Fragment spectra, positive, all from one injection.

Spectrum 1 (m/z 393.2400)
dominant: 155.0101 [C3H8O5P+]. major: 98.9839 [H4O4P+]. minor: 71.0858 [C5H11+], 57.0703 [C4H9+], 95.0855 [C7H11+], 109.1011 [C8H13+], 85.1011 [C6H13+], 83.0855 [C6H11+], 81.0699 [C6H9+], 67.0545 [C5H7+]. trace: 123.1166, 239.2374, 183.0424, 97.1013.
Annotation: The ion is C19H38O6P+. (p = 1.00). Observed at 6.5 min.
Possible structures for C19H37O6P [M+H]+ (probability): CPA(16:0/0:0), CCCCCCCCCCCCCCCC(=O)OCC1COP(=O)(O)O1 (0.30); not listed (0.70)

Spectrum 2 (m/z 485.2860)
dominant: 313.2726 [C19H37O3+]. minor: 155.0101 [C3H8O5P+], 57.0703, 314.2761, 71.0857, 85.1012, 95.0854, 443.2525, 98.9841. trace: 81.0700, 83.0856, 449.2653 [C22H42O7P+ loss of 2 H2O], 109.1012 [C8H13+], 176.9923.
Annotation: Level 3: C22H45O9P | [M+H]+ | LPG 16:0 or isomer. Observed at 6.5 min.

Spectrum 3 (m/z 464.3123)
dominant: 292.2989 [C20H38N+], 310.3092 [C20H40NO+]. major: 464.3125 [C23H47NO6P+ (precursor)], 446.3022 [C23H45NO5P+ loss of H2O]. minor: 293.3021, 84.0807 [C5H10N+], 95.0853 [C7H11+], 81.0699 [C6H9+], 390.2758 [C20H41NO4P+ loss of C3H6O2], 155.0100 [C3H8O5P+], 67.0545 [C5H7+], 311.3128. trace: 98.9840 [H4O4P+], 109.1010 [C8H13+].
Annotation: Likely formula C23H46NO6P ([M+H]+, ion C23H47NO6P+). (p = 0.98). Observed at 6.5 min.
Possible structures for C23H46NO6P [M+H]+ (probability): CCCCCC=CCC=CCCCCCCCCNCCOP(=O)(O)OCC(O)CO (in silico) (0.13); not listed (0.87)

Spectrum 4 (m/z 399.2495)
dominant: 199.0725 [C6H16O5P+], 57.0703 [C4H9+]. major: 101.0959 [C6H13O+], 85.0283 [C4H5O2+], 83.0855 [C6H11+], 55.0546 [C4H7+], 299.1607 [C12H28O6P+]. minor: 98.9839 [H4O4P+], 143.0101 [C2H8O5P+], 124.9995 [C2H6O4P+], 59.0495 [C3H7O+]. trace: 399.2482 [C18H40O7P+ (precursor)], 60.0810, 200.0762.
Annotation: Tri(butoxyethyl)phosphate, CCCCOCCOP(=O)(OCCOCCCC)OCCOCCCC; C18H39O7P, [M+H]+. No standard was run. (p = 0.96). Observed at 6.6 min.
Possible structures for C18H39O7P [M+H]+ (probability): Tri(butoxyethyl)phosphate, CCCCOCCOP(=O)(OCCOCCCC)OCCOCCCC (0.96); not listed (0.04)

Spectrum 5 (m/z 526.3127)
dominant: 341.3045 [C21H41O3+]. minor: 57.0702 [C4H9+], 71.0857 [C5H11+], 342.3078, 85.1011 [C6H13+], 95.0853 [C7H11+], 81.0698 [C6H9+], 109.1010 [C8H13+], 57.0338 [C3H5O+], 97.1009 [C7H13+], 83.0855 [C6H11+]. trace: 88.0392 [C3H6NO2+], 67.0544 [C5H7+], 69.0702.
Annotation: The ion is C24H49NO9P+. Likely class: Glycerophospholipids. (p = 1.00). Observed at 6.6 min.

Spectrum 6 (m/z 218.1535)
dominant: 218.1531 [C14H20NO+ (precursor)]. major: 159.1166 [C12H15+ loss of C2H5NO]. minor: 157.1010 [C12H13+ loss of C2H7NO], 57.0702 [C4H9+], 105.0697 [C8H9+], 131.0855 [C10H11+ loss of C4H9NO], 119.0851 [C9H11+ loss of C5H9NO], 117.0696 [C9H9+], 201.1269 [C14H17O+ loss of NH3], 91.0542 [C7H7+], 183.1172 [C14H15+ loss of H2O + NH3], 145.1005 [C11H13+ loss of C3H7NO], 199.1480, 147.1172 [C11H15+ loss of C3H5NO].
Annotation: The ion is C14H20NO+. (p = 0.99). Observed at 6.6 min.

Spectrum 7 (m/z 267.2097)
dominant: 267.2100 [C20H27+ (precursor)]. major: 183.1163 [C14H15+ loss of C6H12]. minor: 141.0695 [C11H9+], 197.1319 [C15H17+ loss of C5H10], 169.1007 [C13H13+ loss of C7H14], 211.1474 [C16H19+ loss of C4H8], 225.1633 [C17H21+ loss of C3H6], 155.0851 [C12H11+], 129.0696 [C10H9+], 220.9064, 199.1476 [C15H19+ loss of C5H8], 81.0698 [C6H9+], 143.0852 [C11H11+], 57.0702 [C4H9+].
Annotation: The ion is C20H27+. (p = 0.97). Observed at 6.6 min.
Possible structures for C20H28O [M+H-H2O]+ (probability): Dehydroabietal, CC(C)c1ccc2c(c1)CCC1C(C)(C=O)CCCC21C (0.22); not listed (0.78)

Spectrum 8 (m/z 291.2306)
dominant: 291.2310 [C19H31O2+ (precursor)]. major: 93.0697 [C7H9+], 107.0852 [C8H11+], 121.1008 [C9H13+], 81.0698 [C6H9+], 135.1165 [C10H15+], 149.1323 [C11H17+], 163.1475 [C12H19+]. minor: 95.0853 [C7H11+], 79.0542 [C6H7+], 133.1007 [C10H13+], 119.0856 [C9H11+], 175.1479 [C13H19+], 217.1947 [C16H25+ loss of C3H6O2].
Annotation: The ion is C19H31O2+. Likely class: Fatty Acyls. (p = 1.00). Observed at 6.6 min.

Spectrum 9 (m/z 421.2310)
dominant: 421.2319 [C18H39NaO7P+ (precursor)]. major: 146.9815 [C2H5NaO4P+], 321.1425 [C12H27NaO6P+]. minor: 221.0543 [C6H15NaO5P+], 155.0102. trace: 203.0441 [C6H13NaO4P+], 105.0043, 80.0972, 96.9922 [C4HO3+], 86.0638.
Annotation: Likely formula C18H39O7P ([M+Na]+, ion C18H39NaO7P+). (p = 0.99). Observed at 6.6 min.
Possible structures for C18H39O7P [M+Na]+ (probability): Tri(butoxyethyl)phosphate, CCCCOCCOP(=O)(OCCOCCCC)OCCOCCCC (0.17); not listed (0.83)

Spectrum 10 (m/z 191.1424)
dominant: 191.1425 [C13H19O+ (precursor)]. major: 131.0850 [C10H11+ loss of C3H8O]. minor: 123.0801 [C8H11O+ loss of C5H8], 145.1008 [C11H13+ loss of C2H6O], 91.0540 [C7H7+], 173.0960, 69.0701 [C5H9+], 176.1194 [C12H16O+•], 117.0696 [C9H9+ loss of C4H10O]. trace: 135.0799 [C9H11O+ loss of C4H8], 133.1003 [C10H13+ loss of C3H6O], 129.0698 [C10H9+ loss of C3H10O], 107.0851 [C8H11+ loss of C5H8O], 105.0699 [C8H9+ loss of C5H10O].
Annotation: The ion is C13H19O+. (p = 1.00). Observed at 6.6 min.
Possible structures for C13H18O [M+H]+ (probability): 3-(4-Isopropylphenyl)isobutyraldehyde, CC(C=O)Cc1ccc(C(C)C)cc1 (0.21); 4-(4-propan-2-ylphenyl)but-3-en-2-ol, CC(O)C=Cc1ccc(C(C)C)cc1 (0.03); not listed (0.76)

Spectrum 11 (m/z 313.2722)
dominant: 313.2726 [C19H37O3+ (precursor)]. major: 57.0702 [C4H9+], 71.0857 [C5H11+]. minor: 85.1011 [C6H13+], 95.0853 [C7H11+], 81.0699 [C6H9+], 83.0855 [C6H11+], 57.0339 [C3H5O+], 109.1010 [C8H13+], 69.0701 [C5H9+], 67.0544 [C5H7+], 97.1010 [C7H13+]. trace: 123.1165 [C9H15+], 55.0547 [C4H7+].
Annotation: The ion is C19H37O3+. (p = 1.00). Observed at 6.6 min.

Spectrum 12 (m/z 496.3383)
dominant: 184.0729 [C5H15NO4P+], 104.1068 [C5H14NO+]. minor: 86.0964 [C5H12N+], 496.3376 [C24H51NO7P+ (precursor)]. trace: 60.0811 [C3H10N+], 124.9997, 478.3290, 447.3394.
Annotation: Lipid: LPC 16:0 (C24H50NO7P, [M+H]+). Branching and the place of the chain on the backbone are not determined. Observed at 6.6 min.

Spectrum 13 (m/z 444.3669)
dominant: 85.0284 [C4H5O2+]. major: 444.3672 [C25H50NO5+ (precursor)]. minor: 60.0811 [C3H10N+]. trace: 145.0490 [C6H9O4+], 144.1014, 103.0387.
Annotation: Level 3: CAR 18:0;O | C25H49NO5 | [M+H]+. The places of the oxygens and of any double bond are not determined. Observed at 6.6 min.

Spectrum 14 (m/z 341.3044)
dominant: 341.3043 [C21H41O3+ (precursor)]. major: 57.0702 [C4H9+], 71.0857 [C5H11+], 85.1011 [C6H13+], 95.0853 [C7H11+]. minor: 83.0855 [C6H11+], 57.0339 [C3H5O+], 81.0699 [C6H9+], 97.1010 [C7H13+], 109.1010 [C8H13+], 69.0701 [C5H9+], 67.0544 [C5H7+], 285.2773 [C18H37O2+ loss of C3H4O], 123.1166 [C9H15+].
Annotation: The ion is C21H41O3+. Likely class: Glycerolipids. (p = 1.00). Observed at 6.7 min.

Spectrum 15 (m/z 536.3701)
dominant: 173.0807 [C8H13O4+]. major: 99.0439 [C5H7O2+], 71.0493 [C4H7O+], 184.0732 [C5H15NO4P+], 104.1068 [C5H14NO+]. minor: 364.2603 [C18H39NO4P+], 266.2835 [C18H36N+], 129.0543 [C6H9O3+], 86.0964 [C5H12N+]. trace: 122.9960, 395.3529, 122.8786, 444.9615, 442.9275.
Annotation: LPC 19:1, C27H54NO7P, [M+H]+; lysophosphatidylcholine by its class-specific fragments. Observed at 6.7 min.

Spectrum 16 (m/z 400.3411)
dominant: 85.0283 [C4H5O2+]. major: 400.3413 [C23H46NO4+ (precursor)]. minor: 60.0811 [C3H10N+]. trace: 341.2678 [C20H37O4+ loss of C3H9N], 144.1015.
Annotation: The ion is C23H46NO4+. Likely class: Fatty Acyls. (p = 1.00). Observed at 6.7 min.

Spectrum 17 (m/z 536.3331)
dominant: 173.0805 [C8H13O4+]. major: 71.0492 [C4H7O+], 99.0439 [C5H7O2+], 364.2607 [C18H39NO4P+]. minor: 266.2845 [C18H36N+], 184.0729 [C5H15NO4P+], 129.0541 [C6H9O3+], 104.1069 [C5H14NO+]. trace: 69.0699.
Annotation: The ion is C26H51NO8P+. (p = 0.98). Observed at 6.7 min.

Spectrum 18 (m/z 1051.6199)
dominant: 341.3045 [C21H41O3+]. major: 88.0391 [C3H6NO2+], 106.0496 [C3H8NO3+]. minor: 155.0097 [C3H8O5P+], 71.0857 [C5H11+], 421.2695, 354.3007 [C21H40NO3+], 60.0447 [C2H6NO+], 57.0703 [C4H9+]. trace: 81.0698 [C6H9+], 173.0206 [C3H10O6P+], 342.3098, 394.8788, 508.3088.
Annotation: The ion is C48H97N2O18P2+. (p = 0.96). Observed at 6.7 min.

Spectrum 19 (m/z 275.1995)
dominant: 191.1426 [C13H19O+ loss of C5H8O]. major: 275.1997 [C18H27O2+ (precursor)]. minor: 181.1220 [C11H17O2+ loss of C7H10], 111.0803 [C7H11O+], 135.0804 [C9H11O+], 192.1459, 123.0803 [C8H11O+]. trace: 69.0701.
Annotation: The ion is C18H27O2+. (p = 0.99). Observed at 6.7 min.

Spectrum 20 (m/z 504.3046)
dominant: 461.2625 [C21H43NaO7P+ loss of C2H5N]. major: 341.3050 [C21H41O3+]. minor: 443.2529 [C21H41NaO6P+ loss of C2H7NO], 120.9659, 504.3066 [C23H48NNaO7P+ (precursor)], 195.0025 [C3H9NaO6P+], 462.2673. trace: 145.9974 [C2H6NNaO3P+], 381.2967 [C21H42NaO4+], 57.0705, 164.0079 [C2H8NNaO4P+], 342.3091, 444.2568, 95.0853.
Annotation: [M+Na]+ of LPE 18:0, C23H48NO7P; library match, given at the level the spectrum supports. Observed at 6.8 min.

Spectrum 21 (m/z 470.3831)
dominant: 85.0284 [C4H5O2+]. major: 470.3859 [C27H52NO5+ (precursor)]. minor: 60.0811 [C3H10N+]. trace: 183.0397, 396.7423, 301.3118, 185.8643, 86.8968, 63.9617.
Annotation: Lipid: CAR 20:1;O (C27H51NO5, [M+H]+). Observed at 6.8 min.

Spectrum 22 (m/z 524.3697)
dominant: 184.0729 [C5H15NO4P+], 104.1067 [C5H14NO+]. minor: 86.0963 [C5H12N+], 524.3698 [C26H55NO7P+ (precursor)], 124.9995 [C2H6O4P+], 60.0811 [C3H10N+]. trace: 506.3592, 185.0763, 105.1100.
Annotation: Level 3: LPC 18:0 | C26H54NO7P | [M+H]+. Observed at 6.8 min.

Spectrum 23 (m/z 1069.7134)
dominant: 104.1067 [C5H14NO+]. minor: 546.3488, 487.2784, 86.0964 [C5H12N+], 146.9814 [C2H5NaO4P+]. trace: 341.3071, 890.4880, 320.1371, 119.9379, 311.0594.
Annotation: The ion is C52H108N2NaO14P2+. (p = 0.99). Observed at 6.9 min.

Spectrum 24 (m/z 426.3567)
dominant: 85.0283 [C4H5O2+]. major: 426.3566 [C25H48NO4+ (precursor)]. minor: 60.0811 [C3H10N+]. trace: 144.1015, 86.0316, 367.2834.
Annotation: The ion is C25H48NO4+. (p = 1.00). Observed at 6.9 min.

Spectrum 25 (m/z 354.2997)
dominant: 354.3008 [C21H40NO3+ (precursor)]. minor: 308.2936 [C20H38NO+ loss of CH2O2]. trace: 280.2988 [C19H38N+ loss of C2H2O3], 227.9354, 71.0856 [C5H11+], 84.0808 [C5H10N+], 81.0695 [C6H9+], 57.9838.
Annotation: Likely formula C21H39NO3 ([M+H]+, ion C21H40NO3+). (p = 0.72). Observed at 6.9 min.

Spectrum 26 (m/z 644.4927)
dominant: 89.0596 [C4H9O2+], 133.0856 [C6H13O3+]. minor: 177.1118 [C8H17O4+], 87.0440 [C4H7O2+], 459.2791 [C20H43O11+]. trace: 221.1381 [C10H21O5+], 90.0630, 134.0889, 131.0701 [C6H11O3+].
Annotation: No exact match. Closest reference: Polidocanol, CCCCCCCCCCCCOCCOCCOCCOCCOCCOCCOCCOCCOCCO ([M+NH4]+ 600.4681), shifted by +44.0262 (+C2H4O). (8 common, 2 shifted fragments) Formula C32H66O11, [M+NH4]+. Treat the relationship as a lead only. Observed at 6.9 min.

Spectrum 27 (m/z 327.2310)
dominant: 327.2318 [C22H31O2+ (precursor)]. major: 89.0596. minor: 95.0157, 81.0699 [C6H9+], 199.1477 [C15H19+], 91.0540 [C7H7+], 95.0857 [C7H11+], 171.1171 [C13H15+], 185.1318 [C14H17+], 109.1011 [C8H13+], 131.0855 [C10H11+], 133.0853, 119.0857 [C9H11+], 309.2216 [C22H29O+ loss of H2O].
Annotation: The ion is C22H31O2+. (p = 0.99). Observed at 6.9 min.

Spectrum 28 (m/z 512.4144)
dominant: 89.0596 [C4H9O2+], 133.0856 [C6H13O3+]. major: 327.2005 [C14H31O8+]. minor: 177.1118 [C8H17O4+]. trace: 283.1743, 239.1483, 87.0439, 328.2038, 134.0888, 221.1378.
Annotation: Likely formula C26H54O8 ([M+NH4]+, ion C26H58NO8+). Likely class: Organooxygen compounds. (p = 0.96). Observed at 7.0 min.
Possible structures for C26H54O8 [M+NH4]+ (probability): Dodecylheptaglycol, CCCCCCCCCCCCOCCOCCOCCOCCOCCOCCOCCO (0.30); CCCCCCCCCCC(C)OCCOCCOCCOCCOCCOCCOCCO (in silico) (0.05); not listed (0.65)

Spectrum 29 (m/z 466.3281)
dominant: 294.3145 [C20H40N+]. major: 312.3249 [C20H42NO+]. minor: 466.3286 [C23H49NO6P+ (precursor)], 448.3174 [C23H47NO5P+ loss of H2O], 84.0807 [C5H10N+], 295.3179, 155.0102 [C3H8O5P+], 392.2914 [C20H43NO4P+ loss of C3H6O2]. trace: 313.3284, 98.9837, 83.0856, 69.0700, 95.0851, 449.3217.
Annotation: Likely formula C23H48NO6P ([M+H]+, ion C23H49NO6P+). (p = 0.95). Observed at 7.0 min.

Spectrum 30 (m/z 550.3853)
dominant: 184.0730 [C5H15NO4P+], 104.1068 [C5H14NO+]. minor: 86.0964 [C5H12N+], 550.3826 [C28H57NO7P+ (precursor)], 124.9996 [C2H6O4P+], 60.0811 [C3H10N+]. trace: 532.3760, 105.1103.
Annotation: [M+H]+ of LPC 20:1, C28H56NO7P (rule-based lipid annotation). The chain is known only by its carbons and double bonds. Observed at 7.0 min.

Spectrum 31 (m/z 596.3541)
dominant: 455.3364 [C26H47O6+]. major: 87.0441 [C4H7O2+], 115.0388 [C5H7O3+], 341.3045 [C21H41O3+], 184.0729 [C5H15NO4P+]. minor: 71.0857 [C5H11+], 57.0703 [C4H9+], 95.0853 [C7H11+], 456.3400, 85.1009 [C6H13+], 81.0698 [C6H9+], 189.0749 [C8H13O5+], 83.0855 [C6H11+], 97.1007 [C7H13+].
Annotation: The ion is C28H55NO10P+. (p = 1.00). Observed at 7.0 min.

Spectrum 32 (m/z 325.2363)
dominant: 293.2102 [C18H29O3+ loss of CH4O]. minor: 307.2266 [C19H31O3+ loss of H2O], 97.1009 [C7H13+], 71.0857 [C5H11+], 125.0960 [C8H13O+], 294.2147, 275.1993 [C18H27O2+ loss of CH6O2], 83.0854 [C6H11+]. trace: 55.0546 [C4H7+], 99.0802 [C6H11O+], 107.0854, 95.0855, 93.0695, 121.0643.
Annotation: The ion is C19H33O4+. (p = 1.00). Observed at 7.0 min.

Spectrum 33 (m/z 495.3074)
dominant: 341.3038 [C21H41O3+], 155.0102 [C3H8O5P+]. major: 57.0701 [C4H9+], 104.1066, 184.0730 [C9H12O4+•]. minor: 85.1010 [C6H13+], 71.0856 [C5H11+], 97.1011 [C7H13+], 98.9838 [H4O4P+], 89.0594 [C4H9O2+], 95.0853 [C7H11+], 69.0697 [C5H9+], 458.3427, 253.0267.
Annotation: The ion is C24H48O8P+. Likely class: Glycerophospholipids. (p = 0.93). Observed at 7.1 min.

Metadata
Source: Mus musculus
Instrument: Q Exactive
Study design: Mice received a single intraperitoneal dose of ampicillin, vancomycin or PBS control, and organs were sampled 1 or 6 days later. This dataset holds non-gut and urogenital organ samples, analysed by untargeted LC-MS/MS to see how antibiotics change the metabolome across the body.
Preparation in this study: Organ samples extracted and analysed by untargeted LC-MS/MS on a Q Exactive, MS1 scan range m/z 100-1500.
Material: lung
Sex: female
Data set: ABX 3D Mouse Plates 22-28
Tags: 3DMouse
Repository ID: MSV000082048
